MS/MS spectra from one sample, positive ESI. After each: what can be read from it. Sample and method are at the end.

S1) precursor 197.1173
STRONG, above 50% of base peak:
135.117 [C10H15+ (loss of CH2O3)], 179.107 [C11H15O2+ (loss of H2O)], 197.117 [C11H17O3+ precursor]
MEDIUM, 15-50%:
107.086 [C8H11+ (loss of C3H6O3)], 133.101 [C10H13+ (loss of CH2O2 + H2O)], 161.096 [C11H13O+ (loss of 2 H2O)]
WEAK, below 15%:
91.054 [C7H7+ (loss of C4H10O3)], 93.070 [C7H9+ (loss of C4H8O3)], 105.070 [C8H9+ (loss of C3H8O3)], 119.086 [C9H11+ (loss of C2H6O3)], 121.065 [C8H9O+ (loss of C3H8O2)], 137.060 [C8H9O2+ (loss of C3H8O)], 137.096 [C9H13O+ (loss of C2H4O2)], 151.112 [C10H15O+ (loss of CH2O2)]
Assignment: C11H16O3, seen as [M+H]+. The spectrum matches Loliolide, CC12CC(O)CC(C)(C)C1=CC(=O)O2 (MSI level 2). Belongs to Organoheterocyclic compounds / Benzofurans. RT 276 s.

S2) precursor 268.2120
STRONG, above 50% of base peak:
117.091 [C6H13O2+ (loss of C6H17NO3)], 251.185 [C12H27O5+ (loss of NH3)]
MEDIUM, 15-50%:
175.133 [C9H19O3+ (loss of C3H11NO2)]
WEAK, below 15%:
99.080 [C6H11O+ (loss of C6H19NO4)], 135.102 [C6H15O3+ (loss of C6H15NO2)], 193.143 [C9H21O4+ (loss of C3H9NO)], 239.966
Assignment: C12H30NO5+; most likely C12H26O5 as [M+NH4]+. No structure assigned. Class: Organooxygen compounds. RT 276 s.
Possible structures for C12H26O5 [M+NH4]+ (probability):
22% 3-[3-[3-(3-hydroxypropoxy)propoxy]propoxy]propan-1-ol, OCCCOCCCOCCCOCCCO
10% CC(O)COCC(C)OC(C)COCC(C)O
3% CC(O)COC(C)COCC(C)OCC(C)O
65% something else

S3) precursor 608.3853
STRONG, above 50% of base peak:
89.060 [C4H9O2+], 133.086 [C6H13O3+]
MEDIUM, 15-50%:
177.112 [C8H17O4+]
WEAK, below 15%:
87.044 [C4H7O2+], 131.070, 591.358
Assignment: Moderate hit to HO-PEG13-OH, OCCOCCOCCOCCOCCOCCOCCOCCOCCOCCOCCOCCOCCO; C26H54O14 as [M+NH4]+. The formula is firmer than the structure. RT 277 s.

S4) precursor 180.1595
STRONG, above 50% of base peak:
131.107 [C7H15O2+ (loss of CH7NO)], 163.133 [C8H19O3+ (loss of NH3)]
MEDIUM, 15-50%:
117.091 [C6H13O2+ (loss of C2H9NO)]
WEAK, below 15%:
89.060 [C4H9O2+ (loss of C4H13NO)], 124.076, 152.070
Assignment: C8H22NO3+; most likely C8H18O3 as [M+NH4]+. No structure assigned. RT 277 s.

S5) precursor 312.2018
STRONG, above 50% of base peak:
117.055 [C5H9O3+ (loss of C8H21NO4)], 163.133 [C8H19O3+ (loss of C5H11NO4)]
MEDIUM, 15-50%:
89.060 [C4H9O2+], 107.070 [C4H11O3+], 131.070 [C6H11O3+ (loss of C7H19NO4)]
WEAK, below 15%:
101.096 [C6H13O+], 161.081 [C7H13O4+ (loss of C6H17NO3)], 295.176
Assignment: C13H30NO7+; most likely C13H26O7 as [M+NH4]+. No structure assigned. Class: Carboxylic acids and derivatives. RT 277 s.

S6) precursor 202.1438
STRONG, above 50% of base peak:
167.107 [C10H15O2+ (loss of H2O + NH3)]
MEDIUM, 15-50%:
107.085 [C8H11+ (loss of C2H9NO3)], 121.101 [C9H13+ (loss of CH7NO3)], 149.096 [C10H13O+ (loss of 2 H2O + NH3)]
WEAK, below 15%:
109.065 [C7H9O+ (loss of C3H11NO2)], 139.112 [C9H15O+ (loss of CH5NO2)], 185.117 [C10H17O3+ (loss of NH3)]
Assignment: C10H20NO3+; most likely C10H16O3 as [M+NH4]+. No structure assigned. RT 278 s.
Possible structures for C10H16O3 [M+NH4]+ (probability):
17% CC(=O)CCCCC1CCC(=O)O1 (in silico)
3% CC(=O)CCC1CC(=O)OC1(C)C
3% 6,6-dimethyl-5-(2-oxopropyl)oxan-2-one, CC(=O)CC1CCC(=O)OC1(C)C
77% something else

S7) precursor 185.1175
STRONG, above 50% of base peak:
107.085 [C8H11+ (loss of C2H6O3)], 149.096 [C10H13O+ (loss of 2 H2O)], 167.107 [C10H15O2+ (loss of H2O)]
MEDIUM, 15-50%:
109.065 [C7H9O+ (loss of C3H8O2)], 121.101 [C9H13+ (loss of CH2O2 + H2O)]
WEAK, below 15%:
79.054 [C6H7+ (loss of C4H10O3)], 81.070 [C6H9+ (loss of C4H8O3)], 93.070 [C7H9+ (loss of C3H8O3)], 95.085 [C7H11+ (loss of C3H6O3)], 97.065 [C6H9O+ (loss of C4H8O2)], 105.070 [C8H9+ (loss of C2H8O3)], 131.085 [C10H11+ (loss of 3 H2O)], 139.112 [C9H15O+ (loss of CH2O2)], 185.115
Assignment: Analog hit: Loliolide | CC1(C)CC(O)CC2(C)OC(=O)C=C12 | [M+H]+ | delta -12.0000 | -C. Ion C10H17O3+, neutral C10H16O3. The link is tentative. RT 278 s.

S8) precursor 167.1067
STRONG, above 50% of base peak:
107.085 [C8H11+ (loss of C2H4O2)], 111.020, 149.096 [C10H13O+ (loss of H2O)]
MEDIUM, 15-50%:
109.065 [C7H9O+ (loss of C3H6O)], 121.101 [C9H13+ (loss of CH2O2)], 167.107 [C10H15O2+ precursor]
WEAK, below 15%:
79.054 [C6H7+ (loss of C4H8O2)], 81.070 [C6H9+ (loss of C4H6O2)], 84.960, 93.070 [C7H9+ (loss of C3H6O2)], 105.070 [C8H9+ (loss of C2H6O2)], 131.085 [C10H11+ (loss of 2 H2O)], 139.051, 139.112 [C9H15O+ (loss of CO)]
Assignment: The ion is C10H15O2+. May be an in-source fragment. RT 279 s.

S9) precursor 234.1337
STRONG, above 50% of base peak:
173.081 [C8H13O4+ (loss of C2H7NO)], 217.107 [C10H17O5+ (loss of NH3)]
MEDIUM, 15-50%:
111.044 [C6H7O2+ (loss of C4H13NO3)], 155.070 [C8H11O3+ (loss of C2H9NO2)]
WEAK, below 15%:
89.060 [C4H9O2+ (loss of C6H11NO3)], 101.060 [C5H9O2+ (loss of C5H11NO3)], 129.054 [C6H9O3+ (loss of C4H11NO2)], 199.096 [C10H15O4+ (loss of H2O + NH3)]
Assignment: The ion is C10H20NO5+. RT 279 s.

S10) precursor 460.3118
STRONG, above 50% of base peak:
89.060 [C4H9O2+], 133.086 [C6H13O3+]
MEDIUM, 15-50%:
177.112 [C8H17O4+]
WEAK, below 15%:
87.044 [C4H7O2+], 103.075 [C5H11O2+], 147.102 [C7H15O3+], 191.128 [C9H19O4+], 443.285 [C20H43O10+ (loss of NH3)]
Assignment: C20H46NO10+; most likely C20H42O10 as [M+NH4]+. No structure assigned. Class: Organooxygen compounds. RT 280 s.
Possible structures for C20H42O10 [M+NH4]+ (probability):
9% CC(O)COC(C)COCCOCCOCCOCCOCCOCCOCCO (in silico)
6% CC(CO)OCC(C)OCCOCCOCCOCCOCCOCCOCCO (in silico)
85% something else

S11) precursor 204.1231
STRONG, above 50% of base peak:
137.060 [C8H9O2+ (loss of CH9NO2)]
MEDIUM, 15-50%:
109.065 [C7H9O+ (loss of C2H9NO3)], 187.096 [C9H15O4+ (loss of NH3)]
WEAK, below 15%:
81.070 [C6H9+ (loss of C3H9NO4)], 155.070 [C8H11O3+ (loss of CH7NO)], 169.086 [C9H13O3+ (loss of H2O + NH3)], 173.081 [C8H13O4+ (loss of CH5N)]
Assignment: The ion is C9H18NO4+. RT 281 s.

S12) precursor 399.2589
STRONG, above 50% of base peak:
89.060 [C4H9O2+]
MEDIUM, 15-50%:
81.070 [C6H9+], 87.044 [C4H7O2+], 99.080 [C6H11O+], 133.086 [C6H13O3+], 177.112 [C8H17O4+], 187.133 [C10H19O3+]
WEAK, below 15%:
107.070 [C4H11O3+], 195.123 [C8H19O5+], 257.118, 303.123, 363.144, 364.145, 382.154
Assignment: C18H39O9+; most likely C18H38O9 as [M+H]+. No structure assigned. RT 282 s.

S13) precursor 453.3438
STRONG, above 50% of base peak:
453.343 [C24H45N4O4+ precursor]
MEDIUM, 15-50%:
100.112 [C6H14N+], 209.165 [C12H21N2O+], 210.149 [C12H20NO2+], 435.333 [C24H43N4O3+ (loss of H2O)]
WEAK, below 15%:
83.086 [C6H11+], 111.044 [C6H7O2+], 128.070 [C6H10NO2+], 139.086 [C7H11N2O+], 182.154 [C11H20NO+], 226.191 [C12H24N3O+], 228.160 [C12H22NO3+], 326.280 [C18H36N3O2+ (loss of C6H9NO2)], 336.228 [C18H30N3O3+ (loss of C6H15NO)]
Assignment: The ion is C24H45N4O4+. RT 283 s.

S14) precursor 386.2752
STRONG, above 50% of base peak:
89.060 [C4H9O2+]
MEDIUM, 15-50%:
103.075 [C5H11O2+], 133.086 [C6H13O3+], 147.102 [C7H15O3+], 369.248 [C17H37O8+ (loss of NH3)]
WEAK, below 15%:
87.044 [C4H7O2+], 101.060 [C5H9O2+], 161.117 [C8H17O3+], 177.112 [C8H17O4+], 191.128 [C9H19O4+ (loss of C8H21NO4)], 205.143 [C10H21O4+ (loss of C7H19NO4)], 305.138, 333.134, 351.144
Assignment: C17H40NO8+; most likely C17H36O8 as [M+NH4]+. No structure assigned. Class: Organooxygen compounds. RT 284 s.

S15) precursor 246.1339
STRONG, above 50% of base peak:
169.086 [C9H13O3+ (loss of C2H7NO2)]
MEDIUM, 15-50%:
123.080 [C8H11O+ (loss of C3H9NO4)], 141.091 [C8H13O2+ (loss of C3H7NO3)], 193.122, 211.133, 229.107 [C11H17O5+ (loss of NH3)]
WEAK, below 15%:
95.086 [C7H11+ (loss of C4H9NO5)], 109.065 [C7H9O+ (loss of C4H11NO4)], 125.060 [C7H9O2+ (loss of C4H11NO3)], 147.117, 151.075 [C9H11O2+ (loss of C2H9NO3)], 165.127, 211.099
Assignment: C11H20NO5+; most likely C11H16O5 as [M+NH4]+. No structure assigned. RT 284 s.

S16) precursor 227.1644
STRONG, above 50% of base peak:
109.101 [C8H13+ (loss of C5H10O3)], 151.112 [C10H15O+ (loss of C3H8O2)]
MEDIUM, 15-50%:
99.080, 107.086 [C8H11+ (loss of C5H12O3)], 121.101 [C9H13+ (loss of C4H10O3)], 123.080 [C8H11O+ (loss of C5H12O2)], 127.112 [C8H15O+ (loss of C5H8O2)], 133.101 [C10H13+ (loss of C3H10O3)], 191.143 [C13H19O+ (loss of 2 H2O)], 209.153 [C13H21O2+ (loss of H2O)]
WEAK, below 15%:
93.070 [C7H9+ (loss of C6H14O3)], 99.044 [C5H7O2+ (loss of C8H16O)], 149.133 [C11H17+ (loss of C2H6O3)], 173.133 [C13H17+ (loss of 3 H2O)]
Assignment: Level 3: related to the [M+H]+ ion of 7-methylidene-10-oxo-4-propan-2-ylundec-5-enoic acid, C=C(C=CC(CCC(=O)O)C(C)C)CCC(C)=O, with -C2H2 (-26.0157 Da). So [M+H]+ of C13H22O3. Most simply C2H2 fewer, position undetermined. The link is tentative. RT 285 s.

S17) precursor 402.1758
STRONG, above 50% of base peak:
321.134 [C17H21O6+ (loss of CH7NO3)], 349.128 [C18H21O7+ (loss of 2 H2O + NH3)], 367.139 [C18H23O8+ (loss of H2O + NH3)]
MEDIUM, 15-50%:
243.102 [C15H15O3+ (loss of C3H13NO6)], 261.112 [C15H17O4+ (loss of C3H11NO5)], 275.128 [C16H19O4+ (loss of C2H9NO5)], 289.107 [C16H17O5+ (loss of C2H11NO4)], 303.123 [C17H19O5+ (loss of CH9NO4)], 307.118 [C16H19O6+ (loss of C2H9NO3)], 335.113 [C17H19O7+ (loss of CH9NO2)], 339.144 [C17H23O7+ (loss of CH5NO2)], 349.165, 353.124 [C17H21O8+ (loss of CH7NO)], 385.151
Assignment: C18H28NO9+; most likely C18H24O9 as [M+NH4]+. No structure assigned. RT 286 s.

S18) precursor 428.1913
STRONG, above 50% of base peak:
329.138 [C19H21O5+ (loss of CH9NO4)], 347.149 [C19H23O6+ (loss of CH7NO3)], 375.144 [C20H23O7+ (loss of 2 H2O + NH3)], 393.155 [C20H25O8+ (loss of H2O + NH3)], 411.171
MEDIUM, 15-50%:
93.070 [C7H9+], 269.117 [C17H17O3+ (loss of C3H13NO6)], 301.144 [C18H21O4+ (loss of C2H9NO5)], 315.123 [C18H19O5+ (loss of C2H11NO4)], 333.133 [C18H21O6+ (loss of C2H9NO3)], 347.112 [C18H19O7+ (loss of C2H11NO2)], 357.134 [C20H21O6+ (loss of H9NO3)], 365.121, 393.116
Assignment: The ion is C20H30NO9+. RT 287 s.

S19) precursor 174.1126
STRONG, above 50% of base peak:
130.123 [C7H16NO+ (loss of CO2)], 174.113 [C8H16NO3+ precursor]
MEDIUM, 15-50%:
112.112 [C7H14N+ (loss of CH2O3)]
WEAK, below 15%:
84.081 [C5H10N+ (loss of C3H6O3)], 95.086 [C7H11+ (loss of CH5NO3)]
Assignment: The ion is C8H16NO3+. May be an in-source fragment. RT 287 s.

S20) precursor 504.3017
STRONG, above 50% of base peak:
89.060 [C4H9O2+], 133.086 [C6H13O3+]
MEDIUM, 15-50%:
177.112 [C8H17O4+]
WEAK, below 15%:
87.044 [C4H7O2+], 103.075 [C5H11O2+], 117.055 [C5H9O3+], 147.102 [C7H15O3+]
Assignment: C21H46NO12+; most likely C21H42O12 as [M+NH4]+. No structure assigned. Class: Carboxylic acids and derivatives. RT 289 s.
Possible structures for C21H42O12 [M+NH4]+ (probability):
15% O=C(O)CCOCCOCCOCCOCCOCCOCCOCCOCCOCCO
7% COC(=O)COCCOCCOCCOCCOCCOCCOCCOCCOCCO
78% something else

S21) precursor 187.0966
STRONG, above 50% of base peak:
155.070 [C8H11O3+ (loss of CH4O)], 187.097 [C9H15O4+ precursor]
MEDIUM, 15-50%:
83.049 [C5H7O+ (loss of C4H8O3)], 99.080 [C6H11O+ (loss of C3H4O3)], 111.044 [C6H7O2+ (loss of C3H8O2)], 114.055, 127.075 [C7H11O2+ (loss of C2H4O2)]
WEAK, below 15%:
81.070 [C6H9+ (loss of C3H6O4)], 100.076, 101.060 [C5H9O2+ (loss of C4H6O2)], 109.065 [C7H9O+ (loss of C2H6O3)], 115.075 [C6H11O2+ (loss of C3H4O2)], 129.055 [C6H9O3+ (loss of C3H6O)], 137.060 [C8H9O2+ (loss of CH6O2)]
Assignment: The ion is C9H15O4+. RT 290 s.

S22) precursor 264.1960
STRONG, above 50% of base peak:
91.054 [C7H7+ (loss of C9H19NO2)], 264.196 [C16H26NO2+ precursor]
MEDIUM, 15-50%:
172.133 [C9H18NO2+ (loss of C7H8)]
WEAK, below 15%:
129.091 [C7H13O2+ (loss of C9H13N)]
Assignment: The ion is C16H26NO2+. RT 290 s.

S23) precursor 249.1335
STRONG, above 50% of base peak:
111.044 [C6H7O2+ (loss of C5H14O4)], 115.075 [C6H11O2+ (loss of C5H10O4)]
MEDIUM, 15-50%:
83.049 [C5H7O+ (loss of C6H14O5)], 129.055 [C6H9O3+ (loss of C5H12O3)], 143.070 [C7H11O3+ (loss of C4H10O3)], 155.070 [C8H11O3+ (loss of C3H10O3)], 161.081 [C7H13O4+ (loss of C4H8O2)], 173.081 [C8H13O4+ (loss of C3H8O2)], 187.096 [C9H15O4+ (loss of C2H6O2)], 217.108 [C10H17O5+ (loss of CH4O)]
WEAK, below 15%:
97.065 [C6H9O+ (loss of C5H12O5)], 101.060 [C5H9O2+ (loss of C6H12O4)], 199.096 [C10H15O4+ (loss of CH6O2)]
Assignment: The ion is C11H21O6+. RT 291 s.

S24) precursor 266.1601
STRONG, above 50% of base peak:
111.044 [C6H7O2+ (loss of C5H17NO4)], 115.075 [C6H11O2+ (loss of C5H13NO4)], 143.070 [C7H11O3+ (loss of C4H13NO3)], 161.081 [C7H13O4+ (loss of C4H11NO2)], 187.096 [C9H15O4+ (loss of C2H9NO2)], 217.107 [C10H17O5+ (loss of CH7NO)]
MEDIUM, 15-50%:
129.055 [C6H9O3+ (loss of C5H15NO3)], 155.070 [C8H11O3+ (loss of C3H13NO3)], 173.081 [C8H13O4+ (loss of C3H11NO2)], 202.123, 248.128, 249.134 [C11H21O6+ (loss of NH3)]
WEAK, below 15%:
83.049 [C5H7O+ (loss of C6H17NO5)], 188.107
Assignment: C11H24NO6+; most likely C11H20O6 as [M+NH4]+. No structure assigned. RT 292 s.
Possible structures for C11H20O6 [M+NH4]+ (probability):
15% 6-O-[2-(2-hydroxyethoxy)ethyl] 1-O-methyl hexanedioate, COC(=O)CCCCC(=O)OCCOCCO (in silico)
3% O=C(O)CCCCCC(=O)OCCOCCO (in silico)
82% something else

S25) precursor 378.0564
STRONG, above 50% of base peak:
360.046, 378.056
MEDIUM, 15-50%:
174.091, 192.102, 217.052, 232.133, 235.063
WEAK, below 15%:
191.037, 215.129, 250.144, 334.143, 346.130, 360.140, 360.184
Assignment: No annotation. RT 293 s.

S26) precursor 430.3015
STRONG, above 50% of base peak:
89.060 [C4H9O2+]
MEDIUM, 15-50%:
103.075 [C5H11O2+], 133.086 [C6H13O3+], 147.102 [C7H15O3+]
WEAK, below 15%:
87.044 [C4H7O2+], 101.060 [C5H9O2+], 117.055 [C5H9O3+], 131.070 [C6H11O3+], 177.112 [C8H17O4+], 191.128 [C9H19O4+], 395.129, 413.276 [C19H41O9+ (loss of NH3)]
Assignment: C19H44NO9+; most likely C19H40O9 as [M+NH4]+. No structure assigned. Class: Organooxygen compounds. RT 293 s.

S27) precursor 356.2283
STRONG, above 50% of base peak:
117.055 [C5H9O3+]
MEDIUM, 15-50%:
89.060 [C4H9O2+], 131.070 [C6H11O3+], 207.159 [C10H23O4+ (loss of C5H11NO4)]
WEAK, below 15%:
107.070 [C4H11O3+], 133.086 [C6H13O3+], 151.097 [C6H15O4+], 161.081 [C7H13O4+ (loss of C8H21NO4)], 163.133 [C8H19O3+ (loss of C7H15NO5)], 321.134, 339.145, 339.203
Assignment: C15H34NO8+; most likely C15H30O8 as [M+NH4]+. No structure assigned. RT 294 s.

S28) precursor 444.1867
STRONG, above 50% of base peak:
89.060 [C4H9O2+], 117.055 [C5H9O3+], 133.086 [C6H13O3+], 409.149 [C20H25O9+ (loss of H2O + NH3)]
MEDIUM, 15-50%:
99.044 [C5H7O2+], 99.081 [C6H11O+], 285.112 [C17H17O4+ (loss of C3H13NO6)], 317.138 [C18H21O5+ (loss of C2H9NO5)], 331.118 [C18H19O6+ (loss of C2H11NO4)], 345.133 [C19H21O6+ (loss of CH9NO4)], 349.128 [C18H21O7+ (loss of C2H9NO3)], 363.144 [C19H23O7+ (loss of CH7NO3)], 381.158, 391.137
Assignment: C20H30NO10+; most likely C20H26O10 as [M+NH4]+. No structure assigned. RT 296 s.

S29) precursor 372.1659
STRONG, above 50% of base peak:
291.123 [C16H19O5+ (loss of CH7NO3)], 309.134 [C16H21O6+ (loss of CH5NO2)], 319.118 [C17H19O6+ (loss of 2 H2O + NH3)], 337.128 [C17H21O7+ (loss of H2O + NH3)]
MEDIUM, 15-50%:
231.102 [C14H15O3+ (loss of C3H11NO5)], 259.097 [C15H15O4+ (loss of C2H11NO4)], 263.128 [C15H19O4+ (loss of C2H7NO4)], 273.113 [C16H17O4+ (loss of CH9NO4)], 277.107 [C15H17O5+ (loss of C2H9NO3)], 291.159, 305.102 [C16H17O6+ (loss of CH9NO2)], 319.154, 337.165, 355.139 [C17H23O8+ (loss of NH3)]
Assignment: C17H26NO8+; most likely C17H22O8 as [M+NH4]+. No structure assigned. RT 297 s.

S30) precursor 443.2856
STRONG, above 50% of base peak:
89.060 [C4H9O2+], 133.086 [C6H13O3+]
MEDIUM, 15-50%:
81.070 [C6H9+], 87.044 [C4H7O2+], 99.081 [C6H11O+], 143.107 [C8H15O2+]
WEAK, below 15%:
99.044 [C5H7O2+], 107.070 [C4H11O3+], 173.096 [C12H13O+], 177.112 [C8H17O4+], 187.133 [C10H19O3+], 195.122 [C8H19O5+], 287.129, 408.136
Assignment: C20H43O10+; most likely C20H42O10 as [M+H]+. No structure assigned. Class: Organooxygen compounds. RT 297 s.
Possible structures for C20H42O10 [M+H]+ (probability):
8% CCC(CO)(COCCOCCOCCO)COCCOCCOCCOCCO (in silico)
7% CCC(COCCOCCO)(COCCOCCO)COCCOCCOCCO
4% CCC(O)COCCOCCOCCOCCOCCOCCOCCOCCO
3% OCCOCCOCCOCCOCCCCC(O)COCCOCCOCCO (in silico)
78% something else

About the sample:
Source given for the study: environmental samples
MS platform: Q Exactive
Study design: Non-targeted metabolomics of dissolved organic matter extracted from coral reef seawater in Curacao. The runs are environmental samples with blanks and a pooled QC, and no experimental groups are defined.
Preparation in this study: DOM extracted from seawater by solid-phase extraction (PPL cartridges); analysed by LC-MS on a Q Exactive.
Setting: coral reef
Material: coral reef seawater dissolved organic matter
Extract: solid-phase extraction (PPL)
Method: Q Exactive LC-MS
Title: DOM - Curacao Coral Reef
